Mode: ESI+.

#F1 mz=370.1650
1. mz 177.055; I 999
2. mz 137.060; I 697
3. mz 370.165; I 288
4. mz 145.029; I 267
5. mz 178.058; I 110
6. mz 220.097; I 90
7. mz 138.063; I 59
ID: The ion is C21H24NO5+. RT = 3.8 min.
Fragment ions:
  m/z 137.060 C8H9O2+
  m/z 145.029 C9H5O2+
  m/z 177.055 C10H9O3+
  m/z 220.097 C12H14NO3+
  m/z 370.165 precursor

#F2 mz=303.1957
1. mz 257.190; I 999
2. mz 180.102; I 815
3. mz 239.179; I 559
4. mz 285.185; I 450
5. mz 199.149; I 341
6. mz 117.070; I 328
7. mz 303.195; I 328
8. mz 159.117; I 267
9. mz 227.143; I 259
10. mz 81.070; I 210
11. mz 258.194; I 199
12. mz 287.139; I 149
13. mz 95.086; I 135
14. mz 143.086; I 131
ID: The ion is C19H27O3+. RT = 3.6 min.
Fragment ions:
  m/z 81.070 C6H9+
  m/z 95.086 C7H11+
  m/z 117.070 C9H9+
  m/z 143.086 C11H11+
  m/z 159.117 C12H15+
  m/z 199.149 C15H19+
  m/z 227.143 C16H19O+ (loss of C3H8O2)
  m/z 239.179 C18H23+ (loss of CH2O2 + H2O)
  m/z 257.190 C18H25O+ (loss of CH2O2)
  m/z 285.185 C19H25O2+ (loss of H2O)
  m/z 303.195 precursor

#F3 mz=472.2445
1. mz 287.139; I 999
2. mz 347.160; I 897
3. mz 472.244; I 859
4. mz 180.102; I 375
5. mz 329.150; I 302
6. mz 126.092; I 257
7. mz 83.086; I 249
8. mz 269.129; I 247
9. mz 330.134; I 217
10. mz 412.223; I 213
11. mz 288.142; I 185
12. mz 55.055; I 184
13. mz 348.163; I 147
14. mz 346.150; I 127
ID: C25H34N3O6+; most likely C25H33N3O6 as [M+H]+. No structure assigned. Likely class: Tetrapyrroles and derivatives. RT = 3.6 min.
Fragment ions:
  m/z 55.055 C4H7+
  m/z 83.086 C6H11+
  m/z 126.092 C7H12NO+
  m/z 180.102 C10H14NO2+
  m/z 269.129 C16H17N2O2+
  m/z 287.139 C16H19N2O3+
  m/z 329.150 C18H21N2O4+
  m/z 330.134 C18H20NO5+
  m/z 347.160 C18H23N2O5+
  m/z 412.223 C23H30N3O4+ (loss of C2H4O2)
  m/z 472.244 precursor

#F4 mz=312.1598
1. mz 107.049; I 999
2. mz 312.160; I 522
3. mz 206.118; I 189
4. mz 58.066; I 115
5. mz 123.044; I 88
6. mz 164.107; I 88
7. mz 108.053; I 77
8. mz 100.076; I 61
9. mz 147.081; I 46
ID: The ion is C19H22NO3+. RT = 3.8 min.
Fragment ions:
  m/z 58.066 C3H8N+
  m/z 100.076 C5H10NO+
  m/z 107.049 C7H7O+
  m/z 123.044 C7H7O2+
  m/z 147.081 C10H11O+
  m/z 164.107 C10H14NO+
  m/z 206.118 C12H16NO2+
  m/z 312.160 precursor

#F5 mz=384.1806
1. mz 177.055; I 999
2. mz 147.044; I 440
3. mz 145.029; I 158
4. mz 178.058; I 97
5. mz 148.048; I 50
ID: The ion is C22H26NO5+. RT = 3.9 min.
Fragment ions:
  m/z 145.029 C9H5O2+
  m/z 147.044 C9H7O2+
  m/z 177.055 C10H9O3+

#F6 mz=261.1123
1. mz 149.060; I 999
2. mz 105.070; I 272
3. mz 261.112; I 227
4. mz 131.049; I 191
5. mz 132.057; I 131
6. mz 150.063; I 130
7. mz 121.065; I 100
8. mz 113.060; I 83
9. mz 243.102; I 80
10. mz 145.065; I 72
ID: The ion is C15H17O4+. Likely class: Prenol lipids. RT = 3.5 min.
Fragment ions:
  m/z 105.070 C8H9+
  m/z 113.060 C6H9O2+
  m/z 121.065 C8H9O+
  m/z 131.049 C9H7O+
  m/z 132.057 C9H8O+•
  m/z 145.065 C10H9O+
  m/z 149.060 C9H9O2+
  m/z 243.102 C15H15O3+ (loss of H2O)
  m/z 261.112 precursor

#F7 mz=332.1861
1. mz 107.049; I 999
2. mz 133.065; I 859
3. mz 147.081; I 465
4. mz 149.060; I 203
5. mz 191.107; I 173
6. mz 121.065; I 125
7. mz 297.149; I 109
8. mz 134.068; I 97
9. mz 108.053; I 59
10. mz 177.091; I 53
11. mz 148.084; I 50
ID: C19H26NO4+; most likely C19H22O4 as [M+NH4]+. No structure assigned. Likely class: Diarylheptanoids. RT = 3.6 min.
Fragment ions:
  m/z 107.049 C7H7O+
  m/z 121.065 C8H9O+
  m/z 133.065 C9H9O+
  m/z 147.081 C10H11O+
  m/z 149.060 C9H9O2+
  m/z 177.091 C11H13O2+
  m/z 191.107 C12H15O2+
  m/z 297.149 C19H21O3+ (loss of H2O + NH3)
Chance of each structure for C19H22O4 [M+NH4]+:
  Platyphyllonol, O=C(CCc1ccc(O)cc1)CC(O)CCc1ccc(O)cc1 0.10
  O=C(CCc1cccc(O)c1)CC(O)CCc1ccc(O)cc1 (in silico) 0.07
  not listed 0.83

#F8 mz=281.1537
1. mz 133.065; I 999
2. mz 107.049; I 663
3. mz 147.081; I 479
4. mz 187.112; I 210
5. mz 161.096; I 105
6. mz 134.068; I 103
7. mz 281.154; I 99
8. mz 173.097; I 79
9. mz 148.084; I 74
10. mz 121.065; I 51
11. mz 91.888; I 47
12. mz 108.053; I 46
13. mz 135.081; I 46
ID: The ion is C19H21O2+. RT = 3.5 min.
Fragment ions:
  m/z 107.049 C7H7O+
  m/z 121.065 C8H9O+
  m/z 133.065 C9H9O+
  m/z 135.081 C9H11O+
  m/z 147.081 C10H11O+
  m/z 161.096 C11H13O+
  m/z 173.097 C12H13O+
  m/z 187.112 C13H15O+ (loss of C6H6O)
  m/z 281.154 precursor

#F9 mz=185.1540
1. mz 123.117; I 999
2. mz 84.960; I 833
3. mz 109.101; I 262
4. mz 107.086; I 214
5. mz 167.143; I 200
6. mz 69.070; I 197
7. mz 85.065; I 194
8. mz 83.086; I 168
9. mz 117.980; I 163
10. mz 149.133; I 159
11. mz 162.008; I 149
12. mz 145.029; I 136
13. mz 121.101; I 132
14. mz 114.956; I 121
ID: C11H21O2+; most likely C11H20O2 as [M+H]+. No structure assigned. RT = 3.8 min.
Fragment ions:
  m/z 69.070 C5H9+
  m/z 83.086 C6H11+
  m/z 85.065 C5H9O+
  m/z 107.086 C8H11+ (loss of C3H10O2)
  m/z 109.101 C8H13+ (loss of C3H8O2)
  m/z 121.101 C9H13+ (loss of C2H8O2)
  m/z 123.117 C9H15+ (loss of C2H6O2)
  m/z 149.133 C11H17+ (loss of 2 H2O)
  m/z 167.143 C11H19O+ (loss of H2O)
Chance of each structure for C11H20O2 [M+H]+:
  undecane-2,9-dione, CCC(=O)CCCCCCC(C)=O 0.10
  CCC(=O)C1(C)CC(O)CC1(C)C 0.04
  not listed 0.86

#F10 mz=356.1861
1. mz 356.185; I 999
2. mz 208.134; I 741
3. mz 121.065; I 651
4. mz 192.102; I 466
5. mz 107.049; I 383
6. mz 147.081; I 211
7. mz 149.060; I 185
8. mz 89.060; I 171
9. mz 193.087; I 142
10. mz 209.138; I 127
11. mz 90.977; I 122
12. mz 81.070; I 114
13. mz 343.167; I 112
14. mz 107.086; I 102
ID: The ion is C21H26NO4+. RT = 3.7 min.
Fragment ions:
  m/z 81.070 C6H9+
  m/z 107.049 C7H7O+
  m/z 107.086 C8H11+
  m/z 121.065 C8H9O+
  m/z 147.081 C10H11O+
  m/z 149.060 C9H9O2+
  m/z 192.102 C11H14NO2+
  m/z 193.087 C11H13O3+
  m/z 208.134 C12H18NO2+
  m/z 356.185 precursor

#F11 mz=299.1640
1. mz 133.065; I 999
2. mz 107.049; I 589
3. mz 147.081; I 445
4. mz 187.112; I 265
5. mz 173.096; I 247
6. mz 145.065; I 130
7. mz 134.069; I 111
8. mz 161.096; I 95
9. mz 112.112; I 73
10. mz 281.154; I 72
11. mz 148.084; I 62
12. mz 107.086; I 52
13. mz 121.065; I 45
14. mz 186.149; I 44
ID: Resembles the [M+H-H2O]+ spectrum of Enterodiol (OCC(Cc1cccc(O)c1)C(CO)Cc1cccc(O)c1, m/z 285.1485); the precursor differs by +CH2. That gives C19H23O3+. The link is tentative. RT = 3.6 min.
Fragment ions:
  m/z 107.049 C7H7O+
  m/z 121.065 C8H9O+
  m/z 133.065 C9H9O+
  m/z 145.065 C10H9O+
  m/z 147.081 C10H11O+
  m/z 161.096 C11H13O+
  m/z 173.096 C12H13O+
  m/z 187.112 C13H15O+
  m/z 281.154 C19H21O2+ (loss of H2O)

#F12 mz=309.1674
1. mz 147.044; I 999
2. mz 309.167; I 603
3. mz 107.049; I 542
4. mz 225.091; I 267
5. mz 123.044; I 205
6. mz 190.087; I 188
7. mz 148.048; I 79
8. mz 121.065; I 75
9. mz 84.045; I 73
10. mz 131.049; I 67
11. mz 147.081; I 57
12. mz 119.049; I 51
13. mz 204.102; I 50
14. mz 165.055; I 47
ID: The ion is C15H26NaO5+. This ion alone may not settle the call. RT = 3.7 min.
Fragment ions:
  m/z 107.049 C7H7O+
  m/z 119.049 C8H7O+
  m/z 121.065 C8H9O+
  m/z 123.044 C7H7O2+
  m/z 131.049 C9H7O+
  m/z 147.044 C9H7O2+
  m/z 147.081 C10H11O+
  m/z 165.055 C9H9O3+
  m/z 309.167 precursor
